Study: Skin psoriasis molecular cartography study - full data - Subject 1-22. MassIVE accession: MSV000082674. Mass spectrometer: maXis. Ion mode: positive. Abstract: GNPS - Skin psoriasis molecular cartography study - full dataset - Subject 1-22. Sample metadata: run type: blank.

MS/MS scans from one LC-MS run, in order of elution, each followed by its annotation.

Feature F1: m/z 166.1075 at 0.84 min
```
1) 103.021=2
2) 103.076=51 (C5H11O2+)
3) 105.000=9
4) 105.035=6
5) 120.084=7
6) 120.983=4
7) 121.065=4
8) 130.065=4
9) 131.069=56 (C6H11O3+)
10) 132.075=7
11) 149.023=6
12) 149.081=100 (C6H13O4+)
13) 150.087=4
14) 150.102=4
15) 166.108=21 (precursor)
```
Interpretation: C6H16NO4+; most likely C6H12O4 as [M+NH4]+. No structure assigned. (p = 0.93).
Candidates for C6H12O4 [M+NH4]+, with the chance of each: Pantoic acid, CC(C)(CO)C(O)C(=O)O, p=0.18 | not listed, p=0.82

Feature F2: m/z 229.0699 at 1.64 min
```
1) 95.047=9
2) 96.043=8
3) 102.066=8
4) 105.034=30 (C7H5O+)
5) 109.096=12
6) 113.059=9 (C6H9O2+)
7) 116.073=38
8) 121.066=8 (C8H9O+)
9) 123.044=9 (C7H7O2+)
10) 123.080=8 (C8H11O+)
11) 127.038=8 (C6H7O3+)
12) 127.083=8
13) 129.053=11 (C6H9O3+)
14) 137.066=17
15) 139.076=11 (C8H11O2+)
16) 148.048=8
17) 149.059=26 (C9H9O2+)
18) 150.064=20
19) 151.039=10 (C8H7O3+)
20) 165.055=21 (C9H9O3+)
21) 166.056=12
22) 168.036=8
23) 171.065=9 (C8H11O4+)
24) 175.079=9
25) 177.099=13
26) 183.098=10
27) 187.113=13
28) 193.050=39 (C10H9O4+)
29) 193.078=9
30) 195.068=12
31) 211.060=100 (C10H11O5+)
32) 211.101=47
33) 212.060=7
34) 212.142=29
35) 213.148=10
36) 229.070=92 (precursor)
```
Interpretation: Composition C10H13O6+; not identified further. (p = 0.96)

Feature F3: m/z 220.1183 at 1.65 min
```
1) 93.069=7 (C7H9+)
2) 103.038=18 (C4H7O3+)
3) 109.101=3
4) 121.065=15 (C8H9O+)
5) 125.057=11
6) 133.084=4
7) 143.077=5
8) 155.108=7
9) 157.088=6
10) 159.000=5
11) 167.072=36
12) 168.133=7
13) 172.096=5 (C8H14NO3+)
14) 183.068=7
15) 183.103=7
16) 184.124=12
17) 185.081=100 (C9H13O4+)
18) 185.155=8
19) 201.095=8
20) 201.188=7
21) 202.059=8
22) 202.117=10
23) 203.127=10
24) 205.108=9
```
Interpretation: Composition C9H18NO5+; not identified further. (p = 0.98)

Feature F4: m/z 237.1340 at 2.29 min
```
1) 83.049=4
2) 101.059=21 (C5H9O2+)
3) 103.038=99 (C4H7O3+)
4) 103.075=12 (C5H11O2+)
5) 109.105=3
6) 117.055=14 (C5H9O3+)
7) 117.090=100 (C6H13O2+)
8) 117.130=3
9) 118.094=11
10) 121.049=43 (C4H9O4+)
11) 121.087=5 (C5H13O3+)
12) 122.056=6
13) 124.114=3
14) 132.077=6
15) 139.034=3
16) 145.102=3
17) 147.103=4
18) 161.061=3
19) 161.084=11
20) 165.052=3
21) 175.061=5 (C7H11O5+)
22) 178.052=3
23) 179.091=32 (C7H15O5+)
24) 180.096=9
25) 180.177=4
26) 181.036=5
27) 190.980=3
28) 191.131=9
29) 193.084=3
30) 201.060=3
31) 203.090=11 (C9H15O5+)
32) 218.150=4
33) 219.125=20
34) 221.100=7
35) 221.129=3
36) 237.133=93 (precursor)
```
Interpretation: C10H21O6+; most likely C10H20O6 as [M+H]+. No structure assigned. (p = 0.97)

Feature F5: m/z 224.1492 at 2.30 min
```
1) 103.076=6 (C5H11O2+)
2) 117.090=17 (C6H13O2+)
3) 118.104=2
4) 131.070=91 (C6H11O3+)
5) 131.117=4
6) 132.072=8
7) 152.067=2
8) 161.118=23
9) 189.111=7 (C9H17O4+)
10) 193.144=3
11) 206.044=3
12) 207.073=4
13) 207.122=100 (C9H19O5+)
14) 208.128=10
15) 224.146=8
```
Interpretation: C9H22NO5+; most likely C9H18O5 as [M+NH4]+. No structure assigned. (p = 0.98)

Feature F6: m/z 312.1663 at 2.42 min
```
1) 103.039=100 (C4H7O3+)
2) 103.076=3
3) 104.043=7
4) 113.060=4 (C6H9O2+)
5) 119.071=4 (C5H11O3+)
6) 121.051=2
7) 121.085=5 (C5H13O3+)
8) 131.070=10 (C6H11O3+)
9) 133.086=12 (C6H13O3+)
10) 147.066=19 (C6H11O4+)
11) 148.067=4
12) 149.060=4
13) 163.097=7 (C7H15O4+)
14) 165.077=9
15) 177.112=2
16) 191.091=85 (C8H15O5+)
17) 192.096=6
18) 207.124=23 (C9H19O5+)
19) 209.104=3
20) 209.134=3
21) 219.123=12 (C10H19O5+)
22) 220.128=2
23) 221.138=2
24) 235.118=9 (C10H19O6+)
25) 236.120=5
26) 239.145=2
27) 249.134=22 (C11H21O6+)
28) 250.139=5
29) 253.128=27 (C10H21O7+)
30) 254.136=3
31) 277.129=17 (C12H21O7+)
32) 278.135=2
33) 295.137=27 (C12H23O8+)
34) 296.140=8
35) 297.189=7
36) 312.170=4
```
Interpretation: C12H26NO8+; most likely C12H22O8 as [M+NH4]+. No structure assigned. Likely class: Carboxylic acids and derivatives. (p = 0.90).
Candidates for C12H22O8 [M+NH4]+, with the chance of each: O=CCOCCOCCOCCOCCOCC(=O)O, p=0.30 | CC(=O)OCCOCCOCCOCCOCC(=O)O, p=0.07 | not listed, p=0.63

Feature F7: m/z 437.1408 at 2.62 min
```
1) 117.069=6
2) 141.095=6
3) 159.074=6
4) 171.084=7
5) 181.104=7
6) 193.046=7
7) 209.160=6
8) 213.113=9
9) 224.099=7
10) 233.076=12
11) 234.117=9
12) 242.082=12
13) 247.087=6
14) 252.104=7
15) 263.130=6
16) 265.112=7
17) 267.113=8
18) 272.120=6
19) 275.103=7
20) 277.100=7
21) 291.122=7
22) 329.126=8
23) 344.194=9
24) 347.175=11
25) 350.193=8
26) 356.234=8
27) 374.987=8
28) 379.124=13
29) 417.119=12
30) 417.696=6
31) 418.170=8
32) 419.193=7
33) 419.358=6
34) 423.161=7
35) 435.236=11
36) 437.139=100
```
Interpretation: No confident match or formula.

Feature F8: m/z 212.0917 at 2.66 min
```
1) 98.059=3
2) 105.035=8
3) 105.075=3
4) 107.049=4 (C7H7O+)
5) 113.022=2
6) 118.095=4
7) 119.083=3
8) 121.065=2
9) 123.081=5 (C8H11O+)
10) 123.094=4
11) 131.087=3
12) 147.113=4
13) 149.059=100 (C9H9O2+)
14) 149.097=5
15) 150.060=6
16) 153.092=5 (C9H13O2+)
17) 164.083=4
18) 165.095=6
19) 167.106=3
20) 167.125=4
21) 169.091=3
22) 177.052=4
23) 177.126=4
24) 184.143=2
25) 187.066=4
26) 192.982=4
27) 193.118=4
28) 193.145=4
29) 194.136=3
30) 195.101=7
31) 195.126=3
32) 212.091=24 (precursor)
```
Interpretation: Composition C10H14NO4+; not identified further. (p = 0.97)
